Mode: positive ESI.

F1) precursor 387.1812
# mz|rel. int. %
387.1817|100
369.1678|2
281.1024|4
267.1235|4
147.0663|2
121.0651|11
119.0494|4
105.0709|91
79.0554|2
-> Ion formula C22H27O6+; adduct and structure open. RT 0.5 min.
Peak assignments: m/z 105.0709 C8H9+ | m/z 121.0651 C8H9O+ | m/z 267.1235 C14H19O5+ (loss of C8H8O) | m/z 281.1024 C14H17O6+ (loss of C8H10) | m/z 387.1817 C22H27O6+ (precursor)

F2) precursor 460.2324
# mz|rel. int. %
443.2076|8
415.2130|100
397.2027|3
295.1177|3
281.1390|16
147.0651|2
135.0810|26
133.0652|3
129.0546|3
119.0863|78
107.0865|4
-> Likely formula C25H30O7 ([M+NH4]+, ion C25H34NO7+). RT 0.8 min.
Peak assignments: m/z 119.0863 C9H11+ | m/z 135.0810 C9H11O+ | m/z 281.1390 C15H21O5+ (loss of C10H13NO2) | m/z 415.2130 C24H31O6+ (loss of CH3NO) | m/z 443.2076 C25H31O7+ (loss of NH3)

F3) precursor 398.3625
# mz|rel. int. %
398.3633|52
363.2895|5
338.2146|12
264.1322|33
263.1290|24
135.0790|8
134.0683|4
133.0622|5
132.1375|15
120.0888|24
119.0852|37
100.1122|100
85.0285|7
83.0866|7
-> Ion formula C24H48NO3+; adduct and structure open. RT 1.0 min.
Peak assignments: m/z 83.0866 C6H11+ | m/z 85.0285 C4H5O2+ | m/z 100.1122 C6H14N+ | m/z 119.0852 C9H11+ | m/z 132.1375 C7H18NO+ | m/z 398.3633 C24H48NO3+ (precursor)

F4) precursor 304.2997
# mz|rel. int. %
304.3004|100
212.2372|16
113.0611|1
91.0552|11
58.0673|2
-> [M]+ of C21H38N: Benzododecinium, CCCCCCCCCCCC[N+](C)(C)Cc1ccccc1, or an isomer much like it. Class: Benzene and substituted derivatives. RT 1.1 min.
Peak assignments: m/z 91.0552 C7H7+ | m/z 212.2372 C14H30N+ (loss of C7H8) | m/z 304.3004 C21H38N+ (precursor)
Chance of each structure for C21H38N [M]+: Benzododecinium, CCCCCCCCCCCC[N+](C)(C)Cc1ccccc1 0.97 | not listed 0.03

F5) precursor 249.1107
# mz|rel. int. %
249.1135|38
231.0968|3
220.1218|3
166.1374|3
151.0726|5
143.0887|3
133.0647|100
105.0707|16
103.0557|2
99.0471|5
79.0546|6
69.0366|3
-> Ion formula C14H17O4+; adduct and structure open. RT 1.2 min.
Peak assignments: m/z 79.0546 C6H7+ (loss of C8H10O4) | m/z 105.0707 C8H9+ (loss of C6H8O4) | m/z 133.0647 C9H9O+ (loss of C5H8O3) | m/z 249.1135 C14H17O4+ (precursor)

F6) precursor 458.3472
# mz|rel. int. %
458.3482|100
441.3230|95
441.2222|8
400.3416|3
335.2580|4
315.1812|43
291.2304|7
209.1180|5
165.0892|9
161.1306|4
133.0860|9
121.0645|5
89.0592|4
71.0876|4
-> Likely formula C25H44O6 ([M+NH4]+, ion C25H48NO6+). Class: Benzene and substituted derivatives. RT 1.5 min.
Peak assignments: m/z 121.0645 C8H9O+ | m/z 209.1180 C12H17O3+ | m/z 315.1812 C16H27O6+ (loss of C9H21N) | m/z 441.3230 C25H45O6+ (loss of NH3) | m/z 458.3482 C25H48NO6+ (precursor)
Chance of each structure for C25H44O6 [M+NH4]+: CCCCCCC(C)(C)c1ccc(OCCOCCOCCOCCOCCO)cc1 0.50 | CCCCCCCCCc1ccc(OCCOCCOCCOCCOCCO)cc1 0.06 | CCC(C)CCC(CC)c1ccc(OCCOCCOCCOCCOCCO)cc1 0.04 | CCCCCC(C)(CC)c1ccc(OCCOCCOCCOCCOCCO)cc1 0.04 | not listed 0.36

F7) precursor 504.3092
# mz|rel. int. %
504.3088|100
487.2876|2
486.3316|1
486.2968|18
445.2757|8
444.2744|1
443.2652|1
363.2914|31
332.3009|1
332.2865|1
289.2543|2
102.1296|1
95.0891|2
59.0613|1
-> LPE 20:3, C25H46NO7P, [M+H]+; lysophosphatidylethanolamine by its class-specific fragments. RT 1.6 min.
Peak assignments: m/z 289.2543 C20H33O+ | m/z 363.2914 C23H39O3+ (loss of C2H8NO4P) | m/z 486.2968 C25H45NO6P+ (loss of H2O) | m/z 504.3088 C25H47NO7P+ (precursor)

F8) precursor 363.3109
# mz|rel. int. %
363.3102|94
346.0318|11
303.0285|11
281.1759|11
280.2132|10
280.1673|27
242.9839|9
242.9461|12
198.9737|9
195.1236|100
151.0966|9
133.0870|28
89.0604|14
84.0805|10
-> Likely formula C20H42O5 ([M+H]+, ion C20H43O5+). Class: Organooxygen compounds. RT 1.7 min.
Peak assignments: m/z 151.0966 C6H15O4+ | m/z 195.1236 C8H19O5+ (loss of C12H24) | m/z 363.3102 C20H43O5+ (precursor)
Chance of each structure for C20H42O5 [M+H]+: 3,6,9,12-Tetraoxatetracosan-1-ol, CCCCCCCCCCCCOCCOCCOCCOCCO 0.44 | not listed 0.56

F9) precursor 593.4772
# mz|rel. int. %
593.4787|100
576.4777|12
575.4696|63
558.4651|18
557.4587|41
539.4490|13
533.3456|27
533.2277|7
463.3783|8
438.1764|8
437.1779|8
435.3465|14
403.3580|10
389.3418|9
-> Ion formula C36H65O6+; adduct and structure open. RT 1.8 min.
Peak assignments: m/z 389.3418 C26H45O2+ | m/z 403.3580 C27H47O2+ (loss of C9H18O4) | m/z 435.3465 C27H47O4+ (loss of C9H18O2) | m/z 463.3783 C29H51O4+ (loss of C7H14O2) | m/z 539.4490 C36H59O3+ (loss of 3 H2O) | m/z 557.4587 C36H61O4+ (loss of 2 H2O) | m/z 575.4696 C36H63O5+ (loss of H2O) | m/z 593.4787 C36H65O6+ (precursor)

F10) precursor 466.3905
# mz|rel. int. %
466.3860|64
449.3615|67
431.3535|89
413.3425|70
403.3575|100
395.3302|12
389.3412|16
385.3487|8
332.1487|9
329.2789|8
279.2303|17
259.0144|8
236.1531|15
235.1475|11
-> Ion formula C28H52NO4+; adduct and structure open. RT 1.9 min.
Peak assignments: m/z 235.1475 C18H19+ | m/z 279.2303 C18H31O2+ (loss of C10H21NO2) | m/z 385.3487 C27H45O+ (loss of CH7NO3) | m/z 389.3412 C26H45O2+ (loss of C2H7NO2) | m/z 395.3302 C28H43O+ (loss of H9NO3) | m/z 403.3575 C27H47O2+ (loss of CH5NO2) | m/z 413.3425 C28H45O2+ (loss of 2 H2O + NH3) | m/z 431.3535 C28H47O3+ (loss of H2O + NH3) | m/z 449.3615 C28H49O4+ (loss of NH3) | m/z 466.3860 C28H52NO4+ (precursor)

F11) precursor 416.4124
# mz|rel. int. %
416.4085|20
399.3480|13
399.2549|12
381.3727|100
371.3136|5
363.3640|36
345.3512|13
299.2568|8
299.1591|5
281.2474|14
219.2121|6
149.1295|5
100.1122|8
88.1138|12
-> Likely formula C25H50O3 ([M+NH4]+, ion C25H54NO3+). Class: Fatty Acyls. RT 3.2 min.
Peak assignments: m/z 219.2121 C16H27+ (loss of C9H27NO3) | m/z 345.3512 C25H45+ (loss of H9NO3) | m/z 363.3640 C25H47O+ (loss of 2 H2O + NH3) | m/z 381.3727 C25H49O2+ (loss of H2O + NH3) | m/z 416.4085 C25H54NO3+ (precursor)
Chance of each structure for C25H50O3 [M+NH4]+: 17-hydroxypentacosanoic acid, CCCCCCCCC(O)CCCCCCCCCCCCCCCC(=O)O 0.07 | 13-hydroxypentacosanoic acid, CCCCCCCCCCCCC(O)CCCCCCCCCCCC(=O)O (in silico) 0.07 | 16-hydroxypentacosanoic acid, CCCCCCCCCC(O)CCCCCCCCCCCCCCC(=O)O 0.06 | 18-hydroxypentacosanoic acid, CCCCCCCC(O)CCCCCCCCCCCCCCCCC(=O)O 0.05 | 15-Hydroxy-pentacosanoic acid, CCCCCCCCCCC(O)CCCCCCCCCCCCCC(=O)O 0.05 | not listed 0.70

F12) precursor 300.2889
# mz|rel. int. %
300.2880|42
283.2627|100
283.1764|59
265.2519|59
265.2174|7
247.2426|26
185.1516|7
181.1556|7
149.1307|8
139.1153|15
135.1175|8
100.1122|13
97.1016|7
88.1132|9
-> Ion formula C18H38NO2+; adduct and structure open. RT 3.3 min.
Peak assignments: m/z 97.1016 C7H13+ | m/z 135.1175 C10H15+ (loss of C8H23NO2) | m/z 247.2426 C18H31+ (loss of 2 H2O + NH3) | m/z 265.2519 C18H33O+ (loss of H2O + NH3) | m/z 283.2627 C18H35O2+ (loss of NH3) | m/z 300.2880 C18H38NO2+ (precursor)

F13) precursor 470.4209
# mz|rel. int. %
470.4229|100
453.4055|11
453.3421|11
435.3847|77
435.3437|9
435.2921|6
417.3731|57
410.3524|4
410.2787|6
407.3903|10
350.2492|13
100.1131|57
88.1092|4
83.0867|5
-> Ion formula C28H56NO4+; adduct and structure open. RT 3.4 min.
Peak assignments: m/z 83.0867 C6H11+ | m/z 407.3903 C27H51O2+ (loss of CH5NO2) | m/z 417.3731 C28H49O2+ (loss of 2 H2O + NH3) | m/z 435.3847 C28H51O3+ (loss of H2O + NH3) | m/z 470.4229 C28H56NO4+ (precursor)

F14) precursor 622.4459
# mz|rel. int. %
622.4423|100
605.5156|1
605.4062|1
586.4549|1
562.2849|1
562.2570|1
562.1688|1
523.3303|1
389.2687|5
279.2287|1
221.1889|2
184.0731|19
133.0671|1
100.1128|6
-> Level 3: PC 24:0 | C32H64NO8P | [M+H]+. RT 3.7 min.
Peak assignments: m/z 100.1128 C6H14N+ | m/z 184.0731 C5H15NO4P+ | m/z 221.1889 C15H25O+ | m/z 622.4423 C32H65NO8P+ (precursor)

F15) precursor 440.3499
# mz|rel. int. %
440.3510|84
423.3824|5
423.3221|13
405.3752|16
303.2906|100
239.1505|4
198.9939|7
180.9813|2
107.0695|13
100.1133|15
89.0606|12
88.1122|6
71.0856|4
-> Best formula C24H45N3O4 as [M+H]+; not identified further. RT 4.0 min.
Peak assignments: m/z 71.0856 C5H11+ | m/z 88.1122 C5H14N+ | m/z 100.1133 C6H14N+ | m/z 107.0695 C4H11O3+ | m/z 303.2906 C18H39O3+ (loss of C6H7N3O) | m/z 423.3221 C24H43N2O4+ (loss of NH3) | m/z 440.3510 C24H46N3O4+ (precursor)

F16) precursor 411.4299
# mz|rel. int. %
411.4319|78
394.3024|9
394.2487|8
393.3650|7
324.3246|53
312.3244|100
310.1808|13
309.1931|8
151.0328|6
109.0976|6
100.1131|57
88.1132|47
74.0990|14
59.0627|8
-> Ion formula C26H55N2O+; adduct and structure open. RT 4.4 min.
Peak assignments: m/z 88.1132 C5H14N+ | m/z 100.1131 C6H14N+ | m/z 312.3244 C20H42NO+ (loss of C6H13N) | m/z 324.3246 C21H42NO+ (loss of C5H13N) | m/z 411.4319 C26H55N2O+ (precursor)

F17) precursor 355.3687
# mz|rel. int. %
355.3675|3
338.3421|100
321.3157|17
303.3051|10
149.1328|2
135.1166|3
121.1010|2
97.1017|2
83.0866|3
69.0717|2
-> Tentative composition C22H47N2O+. RT 4.5 min.
Peak assignments: m/z 338.3421 C22H44NO+ (loss of NH3) | m/z 355.3675 C22H47N2O+ (precursor)

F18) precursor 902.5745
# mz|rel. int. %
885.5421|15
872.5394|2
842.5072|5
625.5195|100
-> PI 38:5, C47H81O13P, [M+NH4]+; phosphatidylinositol by its class-specific fragments. RT 5.5 min.

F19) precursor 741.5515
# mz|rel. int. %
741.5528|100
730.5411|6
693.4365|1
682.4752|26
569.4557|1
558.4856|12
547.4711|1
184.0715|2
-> Likely formula C39H79N2O7P ([M+Na]+, ion C39H79N2NaO7P+). Class: Sphingolipids. RT 5.6 min.
Peak assignments: m/z 682.4752 C36H70NNaO7P+ (loss of C3H9N) | m/z 741.5528 C39H79N2NaO7P+ (precursor)

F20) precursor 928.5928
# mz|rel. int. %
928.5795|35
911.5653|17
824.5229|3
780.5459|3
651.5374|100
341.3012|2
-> Level 3: PI 40:6 | C49H83O13P | [M+NH4]+. RT 5.8 min.
Peak assignments: m/z 911.5653 C49H84O13P+ (loss of NH3)

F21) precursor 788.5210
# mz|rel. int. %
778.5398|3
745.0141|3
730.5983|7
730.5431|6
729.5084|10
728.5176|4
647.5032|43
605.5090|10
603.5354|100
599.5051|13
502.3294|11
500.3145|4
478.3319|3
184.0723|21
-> Ion formula C45H75NO8P+; adduct and structure open. Class: Glycerophospholipids. RT 5.9 min.
Peak assignments: m/z 184.0723 C5H15NO4P+ | m/z 502.3294 C26H49NO6P+ | m/z 599.5051 C39H67O4+ (loss of C6H8NO4P) | m/z 603.5354 C39H71O4+ (loss of C6H4NO4P) | m/z 605.5090 C38H70O3P+ (loss of C7H5NO5) | m/z 647.5032 C43H67O4+ (loss of C2H8NO4P)

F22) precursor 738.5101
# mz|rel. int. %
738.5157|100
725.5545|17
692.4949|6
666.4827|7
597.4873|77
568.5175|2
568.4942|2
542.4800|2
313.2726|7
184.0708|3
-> Lipid: PE 36:5 (C41H72NO8P, [M+H]+). RT 6.0 min.
Peak assignments: m/z 313.2726 C19H37O3+ | m/z 666.4827 C38H69NO6P+ (loss of C3H4O2) | m/z 738.5157 C41H73NO8P+ (precursor)

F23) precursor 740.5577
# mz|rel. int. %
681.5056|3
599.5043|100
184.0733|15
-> Ion formula C42H79NO7P+; adduct and structure open. RT 6.0 min.
Peak assignments: m/z 184.0733 C5H15NO4P+ | m/z 599.5043 C39H67O4+ (loss of C3H12NO3P)

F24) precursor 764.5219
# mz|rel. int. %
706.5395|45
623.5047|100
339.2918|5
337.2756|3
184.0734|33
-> Ion formula C43H75NO8P+; adduct and structure open. Class: Glycerophospholipids. RT 6.0 min.
Peak assignments: m/z 184.0734 C5H15NO4P+ | m/z 339.2918 C21H39O3+ | m/z 623.5047 C41H67O4+ (loss of C2H8NO4P)

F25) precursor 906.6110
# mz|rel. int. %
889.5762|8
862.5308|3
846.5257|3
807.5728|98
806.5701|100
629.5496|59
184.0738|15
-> Ion formula C47H89NO13P+; adduct and structure open. Class: Glycerophospholipids. RT 6.1 min.
Peak assignments: m/z 184.0738 C5H15NO4P+ | m/z 629.5496 C41H73O4+ | m/z 807.5728 C43H84O11P+ (loss of C4H5NO2) | m/z 889.5762 C47H86O13P+ (loss of NH3)

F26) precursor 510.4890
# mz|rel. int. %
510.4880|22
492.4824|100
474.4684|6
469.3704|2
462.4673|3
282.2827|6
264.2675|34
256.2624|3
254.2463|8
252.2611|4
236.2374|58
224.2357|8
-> Cer 32:1;O2, C32H63NO3, [M+H]+; ceramide by its class-specific fragments. RT 6.1 min.
Peak assignments: m/z 236.2374 C16H30N+ | m/z 254.2463 C16H32NO+ | m/z 264.2675 C18H34N+ | m/z 474.4684 C32H60NO+ (loss of 2 H2O) | m/z 510.4880 C32H64NO3+ (precursor)

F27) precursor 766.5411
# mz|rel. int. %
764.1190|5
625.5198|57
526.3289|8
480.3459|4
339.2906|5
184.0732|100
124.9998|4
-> Ion formula C43H77NO8P+; adduct and structure open. Class: Glycerophospholipids. RT 6.5 min.
Peak assignments: m/z 184.0732 C5H15NO4P+ | m/z 339.2906 C21H39O3+ | m/z 526.3289 C28H49NO6P+ | m/z 625.5198 C41H69O4+ (loss of C2H8NO4P)

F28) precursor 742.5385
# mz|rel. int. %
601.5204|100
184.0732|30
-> Ion formula C41H77NO8P+; adduct and structure open. Class: Glycerophospholipids. RT 6.5 min.
Peak assignments: m/z 184.0732 C5H15NO4P+ | m/z 601.5204 C39H69O4+ (loss of C2H8NO4P)

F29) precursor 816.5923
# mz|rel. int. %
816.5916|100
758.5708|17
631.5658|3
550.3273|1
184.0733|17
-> Likely formula C48H82NO7P ([M+H]+, ion C48H83NO7P+). Class: Glycerophospholipids. RT 6.5 min.
Peak assignments: m/z 184.0733 C5H15NO4P+ | m/z 631.5658 C41H75O4+ (loss of C7H8NO3P) | m/z 816.5916 C48H83NO7P+ (precursor)

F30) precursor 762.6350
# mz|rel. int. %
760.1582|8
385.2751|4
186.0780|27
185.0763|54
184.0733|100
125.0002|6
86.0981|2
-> Lipid: PC O-35:0 (C43H88NO7P, [M+H]+). RT 6.7 min.
Peak assignments: m/z 125.0002 C2H6O4P+ | m/z 184.0733 C5H15NO4P+

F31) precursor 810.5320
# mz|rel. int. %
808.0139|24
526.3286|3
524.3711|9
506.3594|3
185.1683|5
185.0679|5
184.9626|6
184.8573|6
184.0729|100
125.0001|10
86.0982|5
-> Ion formula C44H77NO10P+; adduct and structure open. Class: Glycerophospholipids. RT 6.8 min.
Peak assignments: m/z 125.0001 C2H6O4P+ | m/z 184.0729 C5H15NO4P+
Chance of each structure: CCCCCC=CCC1C=CC(=O)C1=CC1OC1CCCC(=O)OC(COC(=O)CCCCCCCCCCCCCCC)COP(=O)(O)OCC[N+](C)(C)C as [M]+ 0.09 | CCC=CCC=CC=CC(O)CCCCCCCC(=O)OCC(COP(=O)(O)OCC[N+](C)(C)C)OC(=O)CCCCCCCCc1oc(CCC)c(C)c1C as [M+H]+ 0.05 | CCC=CCC=CC=CC(O)CCCCCCCC(=O)OC(COC(=O)CCCCCCCCc1oc(CCC)c(C)c1C)COP(=O)(O)OCC[N+](C)(C)C as [M+H]+ 0.04 | CCC=CCC(O)C=CC=CCCCCCCCC(=O)OCC(COP(=O)(O)OCC[N+](C)(C)C)OC(=O)CCCCCCCCc1oc(CCC)c(C)c1C as [M+H]+ 0.03 | not listed 0.79

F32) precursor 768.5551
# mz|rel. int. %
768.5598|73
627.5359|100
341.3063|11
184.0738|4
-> Ion formula C43H79NO8P+; adduct and structure open. Class: Glycerophospholipids. RT 7.0 min.
Peak assignments: m/z 341.3063 C21H41O3+ | m/z 627.5359 C41H71O4+ (loss of C2H8NO4P) | m/z 768.5598 C43H79NO8P+ (precursor)

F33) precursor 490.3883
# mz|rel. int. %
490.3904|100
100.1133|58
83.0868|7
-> Ion formula C30H52NO4+; adduct and structure open. Class: Steroids and steroid derivatives. RT 7.0 min.
Peak assignments: m/z 83.0868 C6H11+ | m/z 100.1133 C6H14N+ | m/z 490.3904 C30H52NO4+ (precursor)

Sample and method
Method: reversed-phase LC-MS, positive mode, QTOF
Run type: pooled QC
Data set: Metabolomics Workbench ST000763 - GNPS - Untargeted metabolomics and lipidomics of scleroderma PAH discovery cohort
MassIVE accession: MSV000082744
